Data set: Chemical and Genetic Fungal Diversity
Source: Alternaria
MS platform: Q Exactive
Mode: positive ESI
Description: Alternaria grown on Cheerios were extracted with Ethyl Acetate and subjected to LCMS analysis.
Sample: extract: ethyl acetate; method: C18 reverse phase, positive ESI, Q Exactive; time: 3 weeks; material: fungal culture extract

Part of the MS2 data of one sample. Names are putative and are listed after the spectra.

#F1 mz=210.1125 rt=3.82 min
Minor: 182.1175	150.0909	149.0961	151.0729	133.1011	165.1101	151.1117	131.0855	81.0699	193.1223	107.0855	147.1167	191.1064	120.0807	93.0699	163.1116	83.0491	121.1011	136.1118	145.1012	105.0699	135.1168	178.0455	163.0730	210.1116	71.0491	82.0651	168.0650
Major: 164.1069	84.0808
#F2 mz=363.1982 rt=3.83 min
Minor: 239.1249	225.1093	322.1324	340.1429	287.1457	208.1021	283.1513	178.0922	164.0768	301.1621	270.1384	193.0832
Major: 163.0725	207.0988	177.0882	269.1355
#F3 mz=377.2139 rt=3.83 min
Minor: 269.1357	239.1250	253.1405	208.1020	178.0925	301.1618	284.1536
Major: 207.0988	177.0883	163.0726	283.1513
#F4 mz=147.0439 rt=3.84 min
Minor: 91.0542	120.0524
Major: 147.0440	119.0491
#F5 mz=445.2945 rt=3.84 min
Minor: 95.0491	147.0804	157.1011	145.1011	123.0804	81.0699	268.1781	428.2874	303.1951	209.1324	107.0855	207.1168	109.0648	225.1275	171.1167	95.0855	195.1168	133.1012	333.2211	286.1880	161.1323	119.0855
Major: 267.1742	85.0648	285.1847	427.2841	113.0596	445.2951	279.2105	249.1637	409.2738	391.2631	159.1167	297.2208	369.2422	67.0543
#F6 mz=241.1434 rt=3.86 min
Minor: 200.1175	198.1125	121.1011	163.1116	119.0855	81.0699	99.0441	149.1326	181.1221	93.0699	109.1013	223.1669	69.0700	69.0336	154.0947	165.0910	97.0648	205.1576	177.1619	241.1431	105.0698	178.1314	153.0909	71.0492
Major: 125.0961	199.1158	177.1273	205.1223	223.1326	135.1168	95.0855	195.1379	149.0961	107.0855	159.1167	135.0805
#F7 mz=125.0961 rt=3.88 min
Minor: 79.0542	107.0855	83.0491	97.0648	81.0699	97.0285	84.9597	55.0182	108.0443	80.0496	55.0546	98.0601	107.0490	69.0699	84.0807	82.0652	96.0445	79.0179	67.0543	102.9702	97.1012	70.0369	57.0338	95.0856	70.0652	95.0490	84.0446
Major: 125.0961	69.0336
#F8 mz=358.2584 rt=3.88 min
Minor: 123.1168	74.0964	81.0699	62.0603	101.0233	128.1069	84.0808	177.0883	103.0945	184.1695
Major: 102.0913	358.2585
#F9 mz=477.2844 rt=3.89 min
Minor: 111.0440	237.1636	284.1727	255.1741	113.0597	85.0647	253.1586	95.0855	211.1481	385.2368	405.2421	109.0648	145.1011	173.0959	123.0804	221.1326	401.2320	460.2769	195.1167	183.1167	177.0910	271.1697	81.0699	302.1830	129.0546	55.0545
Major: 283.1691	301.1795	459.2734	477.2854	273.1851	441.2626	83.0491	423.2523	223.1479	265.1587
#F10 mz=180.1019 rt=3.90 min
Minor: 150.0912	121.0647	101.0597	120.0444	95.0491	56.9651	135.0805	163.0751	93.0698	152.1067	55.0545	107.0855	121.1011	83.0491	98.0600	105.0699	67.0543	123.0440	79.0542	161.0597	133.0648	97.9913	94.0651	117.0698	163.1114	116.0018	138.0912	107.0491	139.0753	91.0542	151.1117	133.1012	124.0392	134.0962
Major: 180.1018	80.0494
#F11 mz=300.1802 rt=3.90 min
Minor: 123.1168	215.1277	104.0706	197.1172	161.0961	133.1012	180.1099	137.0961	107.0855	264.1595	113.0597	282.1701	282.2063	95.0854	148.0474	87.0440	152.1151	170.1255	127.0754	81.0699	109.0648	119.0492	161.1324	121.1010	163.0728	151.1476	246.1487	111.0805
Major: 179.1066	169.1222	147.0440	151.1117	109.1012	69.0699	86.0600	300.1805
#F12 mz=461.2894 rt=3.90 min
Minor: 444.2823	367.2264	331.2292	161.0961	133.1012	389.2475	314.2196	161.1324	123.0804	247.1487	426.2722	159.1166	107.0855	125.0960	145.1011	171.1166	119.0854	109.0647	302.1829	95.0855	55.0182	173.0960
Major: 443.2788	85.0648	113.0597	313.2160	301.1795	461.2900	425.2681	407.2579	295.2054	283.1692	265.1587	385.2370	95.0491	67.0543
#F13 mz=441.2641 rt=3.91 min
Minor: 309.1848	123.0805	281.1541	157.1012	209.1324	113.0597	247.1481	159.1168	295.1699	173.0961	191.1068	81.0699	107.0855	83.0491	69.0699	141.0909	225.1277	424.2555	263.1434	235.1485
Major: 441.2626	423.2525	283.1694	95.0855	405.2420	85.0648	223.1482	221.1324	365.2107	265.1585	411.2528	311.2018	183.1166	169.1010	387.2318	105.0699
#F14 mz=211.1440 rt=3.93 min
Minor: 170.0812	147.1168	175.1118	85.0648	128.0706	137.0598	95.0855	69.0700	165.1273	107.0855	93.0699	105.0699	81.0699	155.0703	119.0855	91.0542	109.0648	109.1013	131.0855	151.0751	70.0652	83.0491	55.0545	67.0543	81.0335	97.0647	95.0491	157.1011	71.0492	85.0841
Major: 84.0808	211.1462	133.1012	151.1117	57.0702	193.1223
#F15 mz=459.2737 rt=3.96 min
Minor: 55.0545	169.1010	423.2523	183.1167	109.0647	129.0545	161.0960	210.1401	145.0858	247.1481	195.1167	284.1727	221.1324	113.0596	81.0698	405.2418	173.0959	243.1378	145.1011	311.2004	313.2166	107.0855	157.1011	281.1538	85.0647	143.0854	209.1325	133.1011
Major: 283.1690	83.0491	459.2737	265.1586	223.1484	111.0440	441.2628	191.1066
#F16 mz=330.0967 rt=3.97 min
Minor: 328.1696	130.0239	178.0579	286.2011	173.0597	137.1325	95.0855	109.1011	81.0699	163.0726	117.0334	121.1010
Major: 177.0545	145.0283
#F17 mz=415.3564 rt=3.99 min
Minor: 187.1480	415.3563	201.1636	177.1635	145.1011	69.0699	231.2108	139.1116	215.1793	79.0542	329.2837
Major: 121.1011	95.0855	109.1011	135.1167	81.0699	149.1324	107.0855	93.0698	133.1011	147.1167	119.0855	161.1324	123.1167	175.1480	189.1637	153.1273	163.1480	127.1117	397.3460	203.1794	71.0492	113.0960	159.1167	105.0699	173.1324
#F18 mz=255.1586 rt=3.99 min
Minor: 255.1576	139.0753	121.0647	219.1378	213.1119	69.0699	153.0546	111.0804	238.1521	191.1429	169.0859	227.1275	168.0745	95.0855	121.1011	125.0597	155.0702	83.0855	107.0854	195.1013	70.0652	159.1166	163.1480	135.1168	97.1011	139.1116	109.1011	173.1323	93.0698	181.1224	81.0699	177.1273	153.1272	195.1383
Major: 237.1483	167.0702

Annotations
F1 (210.1125): The ion is C11H16NO3+.
Annotated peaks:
- 210.1116 C11H16NO3+ precursor
- 182.1175 C10H16NO2+ (loss of CO)
- 164.1069 C10H14NO+ (loss of CH2O2)
- 151.1117 C10H15O+ (loss of CHNO2)
- 150.0909 C9H12NO+ (loss of C2H4O2)
- 149.0961 C10H13O+ (loss of CH3NO2)
- 133.1011 C10H13+ (loss of CH3NO3)
- 131.0855 C10H11+ (loss of CH5NO3)
- 84.0808 C5H10N+
- 81.0699 C6H9+
F2 (363.1982): Ion C13H27N6O6+, likely [M+H]+ of C13H26N6O6; structure open.
Annotated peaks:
- 287.1457 C10H19N6O4+ (loss of C3H8O2)
- 269.1355 C10H17N6O3+ (loss of C3H10O3)
- 177.0882 C7H9N6+
- 163.0725 C6H7N6+
Candidates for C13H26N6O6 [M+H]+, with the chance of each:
- COCN(CO)c1nc(N(CO)COC)nc(N(COC)COC)n1, p=46%
- COCN(COC)c1nc(N(CO)CO)nc(N(COC)COC)n1, p=23%
- something else, p=31%
F3 (377.2139): C14H28N6O6, [M+H]+, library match (level 2). SMILES COCN(CO)c1nc(N(COC)COC)nc(N(COC)COC)n1.
Annotated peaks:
- 301.1618 C11H21N6O4+ (loss of C3H8O2)
- 283.1513 C11H19N6O3+ (loss of C3H10O3)
- 207.0988 C8H11N6O+
- 177.0883 C7H9N6+
- 163.0726 C6H7N6+
F4 (147.0439): The ion is C9H7O2+.
Annotated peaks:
- 147.0440 C9H7O2+ precursor
- 119.0491 C8H7O+ (loss of CO)
- 91.0542 C7H7+ (loss of C2O2)
F5 (445.2945): The ion is C27H41O5+. Class: Steroids and steroid derivatives.
Annotated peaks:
- 445.2951 C27H41O5+ precursor
- 427.2841 C27H39O4+ (loss of H2O)
- 409.2738 C27H37O3+ (loss of 2 H2O)
- 391.2631 C27H35O2+ (loss of 3 H2O)
- 369.2422 C24H33O3+ (loss of C3H8O2)
- 333.2211 C24H29O+
- 303.1951 C19H27O3+
- 297.2208 C21H29O+
- 285.1847 C19H25O2+
- 279.2105 C21H27+
- 267.1742 C19H23O+
- 225.1275 C16H17O+
- 209.1324 C16H17+
- 207.1168 C16H15+
- 195.1168 C15H15+
- 171.1167 C13H15+
- 161.1323 C12H17+
- 159.1167 C12H15+
- 157.1011 C12H13+
- 147.0804 C10H11O+
- 145.1011 C11H13+
- 133.1012 C10H13+
- 123.0804 C8H11O+
- 119.0855 C9H11+
- 113.0596 C6H9O2+
- 109.0648 C7H9O+
- 107.0855 C8H11+
- 95.0855 C7H11+
- 95.0491 C6H7O+
- 85.0648 C5H9O+
- 81.0699 C6H9+
- 67.0543 C5H7+
F6 (241.1434): Ion C13H21O4+, likely [M+H]+ of C13H20O4; structure open.
Annotated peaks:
- 241.1431 C13H21O4+ precursor
- 223.1326 C13H19O3+ (loss of H2O)
- 205.1223 C13H17O2+ (loss of 2 H2O)
- 195.1379 C12H19O2+ (loss of CH2O2)
- 181.1221 C11H17O2+ (loss of C2H4O2)
- 177.1273 C12H17O+ (loss of CH2O2 + H2O)
- 165.0910 C10H13O2+ (loss of C3H8O2)
- 163.1116 C11H15O+ (loss of C2H6O3)
- 159.1167 C12H15+ (loss of CH6O4)
- 153.0909 C9H13O2+ (loss of C4H8O2)
- 149.1326 C11H17+ (loss of C2H4O4)
- 149.0961 C10H13O+ (loss of C3H8O3)
- 135.1168 C10H15+
- 135.0805 C9H11O+
- 125.0961 C8H13O+
- 119.0855 C9H11+
- 109.1013 C8H13+
- 107.0855 C8H11+
- 105.0698 C8H9+
- 99.0441 C5H7O2+
- 97.0648 C6H9O+
- 95.0855 C7H11+
- 93.0699 C7H9+
- 81.0699 C6H9+
- 71.0492 C4H7O+
- 69.0700 C5H9+
- 69.0336 C4H5O+
F7 (125.0961): The ion is C8H13O+. May be an in-source fragment. Co-elutes with F6, which gives this ion as a fragment: possibly formed in the source.
Annotated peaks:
- 125.0961 C8H13O+ precursor
- 107.0855 C8H11+ (loss of H2O)
- 97.0648 C6H9O+ (loss of C2H4)
- 83.0491 C5H7O+ (loss of C3H6)
- 81.0699 C6H9+ (loss of C2H4O)
- 79.0542 C6H7+ (loss of C2H6O)
- 69.0699 C5H9+ (loss of C3H4O)
- 69.0336 C4H5O+ (loss of C4H8)
- 55.0546 C4H7+ (loss of C4H6O)
- 55.0182 C3H3O+ (loss of C5H10)
F8 (358.2584): Ion formula probably C19H36NO5+.
Annotated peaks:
- 358.2585 C19H36NO5+ precursor
- 128.1069 C7H14NO+
- 123.1168 C9H15+
- 102.0913 C5H12NO+
- 101.0233 C4H5O3+
- 84.0808 C5H10N+
- 81.0699 C6H9+
- 74.0964 C4H12N+
- 62.0603 C2H8NO+
Candidates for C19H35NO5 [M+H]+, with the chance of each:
- CCCCOC(=O)CCC(=O)OC1CC(C)(C)N(CCO)C(C)(C)C1 (in silico), p=12%
- something else, p=88%
F9 (477.2844): The ion is C27H41O7+.
Annotated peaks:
- 477.2854 C27H41O7+ precursor
- 459.2734 C27H39O6+ (loss of H2O)
- 441.2626 C27H37O5+ (loss of 2 H2O)
- 423.2523 C27H35O4+ (loss of 3 H2O)
- 405.2421 C27H33O3+ (loss of H8O4)
- 401.2320 C24H33O5+ (loss of C3H8O2)
- 385.2368 C24H33O4+ (loss of C3H8O3)
- 301.1795 C19H25O3+
- 283.1691 C19H23O2+
- 273.1851 C18H25O2+
- 271.1697 C18H23O2+
- 255.1741 C18H23O+
- 253.1586 C18H21O+
- 237.1636 C18H21+
- 223.1479 C17H19+
- 221.1326 C17H17+
- 211.1481 C16H19+
- 195.1167 C15H15+
- 183.1167 C14H15+
- 177.0910 C11H13O2+
- 173.0959 C12H13O+
- 145.1011 C11H13+
- 129.0546 C6H9O3+
- 123.0804 C8H11O+
- 113.0597 C6H9O2+
- 111.0440 C6H7O2+
- 109.0648 C7H9O+
- 95.0855 C7H11+
- 85.0647 C5H9O+
- 83.0491 C5H7O+
- 81.0699 C6H9+
- 55.0545 C4H7+
F10 (180.1019): The ion is C10H14NO2+.
Annotated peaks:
- 180.1018 C10H14NO2+ precursor
- 163.0751 C10H11O2+ (loss of NH3)
- 152.1067 C9H14NO+ (loss of CO)
- 150.0912 C9H12NO+ (loss of CH2O)
- 139.0753 C8H11O2+ (loss of C2H3N)
- 138.0912 C8H12NO+ (loss of C2H2O)
- 135.0805 C9H11O+ (loss of CH3NO)
- 134.0962 C9H12N+ (loss of CH2O2)
- 133.0648 C9H9O+ (loss of CH5NO)
- 124.0392 C6H6NO2+ (loss of C4H8)
- 123.0440 C7H7O2+ (loss of C3H7N)
- 121.0647 C8H9O+ (loss of C2H5NO)
- 120.0444 C7H6NO+ (loss of C3H8O)
- 117.0698 C9H9+ (loss of CH5NO2)
- 107.0855 C8H11+ (loss of C2H3NO2)
- 107.0491 C7H7O+ (loss of C3H7NO)
- 105.0699 C8H9+ (loss of C2H5NO2)
- 101.0597 C5H9O2+ (loss of C5H5N)
- 98.0600 C5H8NO+ (loss of C5H6O)
- 95.0491 C6H7O+ (loss of C4H7NO)
- 94.0651 C6H8N+ (loss of C4H6O2)
- 93.0698 C7H9+ (loss of C3H5NO2)
- 91.0542 C7H7+ (loss of C3H7NO2)
- 83.0491 C5H7O+ (loss of C5H7NO)
- 80.0494 C5H6N+
- 79.0542 C6H7+
- 67.0543 C5H7+
- 55.0545 C4H7+
F11 (300.1802): The ion is C15H26NO5+.
Annotated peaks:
- 300.1805 C15H26NO5+ precursor
- 282.1701 C15H24NO4+ (loss of H2O)
- 264.1595 C15H22NO3+ (loss of 2 H2O)
- 215.1277 C11H19O4+ (loss of C4H7NO)
- 197.1172 C11H17O3+
- 179.1066 C11H15O2+
- 169.1222 C10H17O2+
- 161.0961 C11H13O+
- 151.1117 C10H15O+
- 147.0440 C9H7O2+
- 137.0961 C9H13O+
- 133.1012 C10H13+
- 123.1168 C9H15+
- 113.0597 C6H9O2+
- 109.1012 C8H13+
- 107.0855 C8H11+
- 104.0706 C4H10NO2+
- 86.0600 C4H8NO+
- 69.0699 C5H9+
F12 (461.2894): The ion is C27H41O6+.
Annotated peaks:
- 461.2900 C27H41O6+ precursor
- 443.2788 C27H39O5+ (loss of H2O)
- 425.2681 C27H37O4+ (loss of 2 H2O)
- 407.2579 C27H35O3+ (loss of 3 H2O)
- 389.2475 C27H33O2+ (loss of H8O4)
- 385.2370 C24H33O4+ (loss of C3H8O2)
- 367.2264 C24H31O3+ (loss of C3H10O3)
- 313.2160 C21H29O2+
- 301.1795 C19H25O3+
- 295.2054 C21H27O+
- 283.1692 C19H23O2+
- 247.1487 C19H19+
- 173.0960 C12H13O+
- 171.1166 C13H15+
- 161.1324 C12H17+
- 161.0961 C11H13O+
- 159.1166 C12H15+
- 145.1011 C11H13+
- 133.1012 C10H13+
- 125.0960 C8H13O+
- 123.0804 C8H11O+
- 119.0854 C9H11+
- 113.0597 C6H9O2+
- 109.0647 C7H9O+
- 107.0855 C8H11+
- 95.0855 C7H11+
- 95.0491 C6H7O+
- 85.0648 C5H9O+
- 67.0543 C5H7+
- 55.0182 C3H3O+
F13 (441.2641): The ion is C27H37O5+.
Annotated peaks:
- 441.2626 C27H37O5+ precursor
- 423.2525 C27H35O4+ (loss of H2O)
- 411.2528 C26H35O4+ (loss of CH2O)
- 405.2420 C27H33O3+ (loss of 2 H2O)
- 387.2318 C27H31O2+ (loss of 3 H2O)
- 365.2107 C24H29O3+ (loss of C3H8O2)
- 309.1848 C21H25O2+
- 295.1699 C20H23O2+
- 283.1694 C19H23O2+
- 281.1541 C19H21O2+
- 265.1585 C19H21O+
- 263.1434 C19H19O+
- 247.1481 C19H19+
- 235.1485 C18H19+
- 225.1277 C16H17O+
- 223.1482 C17H19+
- 221.1324 C17H17+
- 209.1324 C16H17+
- 191.1068 C12H15O2+
- 183.1166 C14H15+
- 173.0961 C12H13O+
- 169.1010 C13H13+
- 159.1168 C12H15+
- 157.1012 C12H13+
- 141.0909 C8H13O2+
- 123.0805 C8H11O+
- 113.0597 C6H9O2+
- 107.0855 C8H11+
- 105.0699 C8H9+
- 95.0855 C7H11+
- 85.0648 C5H9O+
- 83.0491 C5H7O+
- 81.0699 C6H9+
- 69.0699 C5H9+
F14 (211.1440): The ion is C11H19N2O2+.
Annotated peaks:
- 211.1462 C11H19N2O2+ precursor
- 151.1117 C10H15O+ (loss of CH4N2O)
- 151.0751 C9H11O2+ (loss of C2H8N2)
- 137.0598 C8H9O2+ (loss of C3H10N2)
- 133.1012 C10H13+ (loss of CH6N2O2)
- 131.0855 C10H11+ (loss of CH8N2O2)
- 128.0706 C6H10NO2+ (loss of C5H9N)
- 119.0855 C9H11+ (loss of C2H8N2O2)
- 109.1013 C8H13+
- 109.0648 C7H9O+
- 107.0855 C8H11+
- 105.0699 C8H9+
- 95.0855 C7H11+
- 93.0699 C7H9+
- 91.0542 C7H7+
- 85.0648 C5H9O+
- 84.0808 C5H10N+
- 81.0699 C6H9+
- 69.0700 C5H9+
- 57.0702 C4H9+
F15 (459.2737): The ion is C27H39O6+.
Annotated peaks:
- 459.2737 C27H39O6+ precursor
- 441.2628 C27H37O5+ (loss of H2O)
- 423.2523 C27H35O4+ (loss of 2 H2O)
- 405.2418 C27H33O3+ (loss of 3 H2O)
- 313.2166 C21H29O2+
- 311.2004 C21H27O2+
- 283.1690 C19H23O2+
- 281.1538 C19H21O2+
- 265.1586 C19H21O+
- 247.1481 C19H19+
- 243.1378 C16H19O2+
- 223.1484 C17H19+
- 221.1324 C17H17+
- 210.1401 C16H18+•
- 209.1325 C16H17+
- 195.1167 C15H15+
- 191.1066 C12H15O2+
- 183.1167 C14H15+
- 173.0959 C12H13O+
- 169.1010 C13H13+
- 161.0960 C11H13O+
- 157.1011 C12H13+
- 145.1011 C11H13+
- 145.0858 C7H13O3+
- 143.0854 C11H11+
- 133.1011 C10H13+
- 129.0545 C6H9O3+
- 113.0596 C6H9O2+
- 111.0440 C6H7O2+
- 109.0647 C7H9O+
- 107.0855 C8H11+
- 85.0647 C5H9O+
- 83.0491 C5H7O+
- 81.0698 C6H9+
- 55.0545 C4H7+
F16 (330.0967): The ion is C17H16NO6+.
Annotated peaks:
- 177.0545 C10H9O3+
- 173.0597 C11H9O2+
- 145.0283 C9H5O2+
F17 (415.3564): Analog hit: 24(S)-hydroxycholesterol | CC(C)C(O)CCC(C)C1CCC2C3CC=C4CC(O)CCC4(C)C3CCC12C | [M+H-H2O]+ | delta +30.0106 | +CH2O. That gives C28H47O2+.
Annotated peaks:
- 415.3563 C28H47O2+ precursor
- 397.3460 C28H45O+ (loss of H2O)
- 329.2837 C23H37O+ (loss of C5H10O)
- 231.2108 C17H27+
- 215.1793 C16H23+
- 203.1794 C15H23+
- 201.1636 C15H21+
- 189.1637 C14H21+
- 187.1480 C14H19+
- 177.1635 C13H21+
- 175.1480 C13H19+
- 173.1324 C13H17+
- 163.1480 C12H19+
- 161.1324 C12H17+
- 159.1167 C12H15+
- 153.1273 C10H17O+
- 149.1324 C11H17+
- 147.1167 C11H15+
- 145.1011 C11H13+
- 139.1116 C9H15O+
- 135.1167 C10H15+
- 133.1011 C10H13+
- 127.1117 C8H15O+
- 123.1167 C9H15+
- 119.0855 C9H11+
- 113.0960 C7H13O+
- 109.1011 C8H13+
- 107.0855 C8H11+
- 105.0699 C8H9+
- 95.0855 C7H11+
- 93.0698 C7H9+
- 81.0699 C6H9+
- 71.0492 C4H7O+
- 69.0699 C5H9+
F18 (255.1586): Ion C14H23O4+, likely [M+H]+ of C14H22O4; structure open.
Annotated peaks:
- 255.1576 C14H23O4+ precursor
- 237.1483 C14H21O3+ (loss of H2O)
- 227.1275 C12H19O4+ (loss of C2H4)
- 219.1378 C14H19O2+ (loss of 2 H2O)
- 213.1119 C11H17O4+ (loss of C3H6)
- 195.1013 C11H15O3+ (loss of C3H8O)
- 191.1429 C13H19O+ (loss of CH2O2 + H2O)
- 181.1224 C11H17O2+ (loss of C3H6O2)
- 173.1323 C13H17+ (loss of CH6O4)
- 169.0859 C9H13O3+ (loss of C5H10O)
- 167.0702 C9H11O3+ (loss of C5H12O)
- 163.1480 C12H19+ (loss of C2H4O4)
- 159.1166 C12H15+ (loss of C2H8O4)
- 155.0702 C8H11O3+
- 153.0546 C8H9O3+
- 139.1116 C9H15O+
- 139.0753 C8H11O2+
- 135.1168 C10H15+
- 125.0597 C7H9O2+
- 121.0647 C8H9O+
- 111.0804 C7H11O+
- 109.1011 C8H13+
- 107.0854 C8H11+
- 97.1011 C7H13+
- 95.0855 C7H11+
- 93.0698 C7H9+
- 83.0855 C6H11+
- 81.0699 C6H9+
- 69.0699 C5H9+
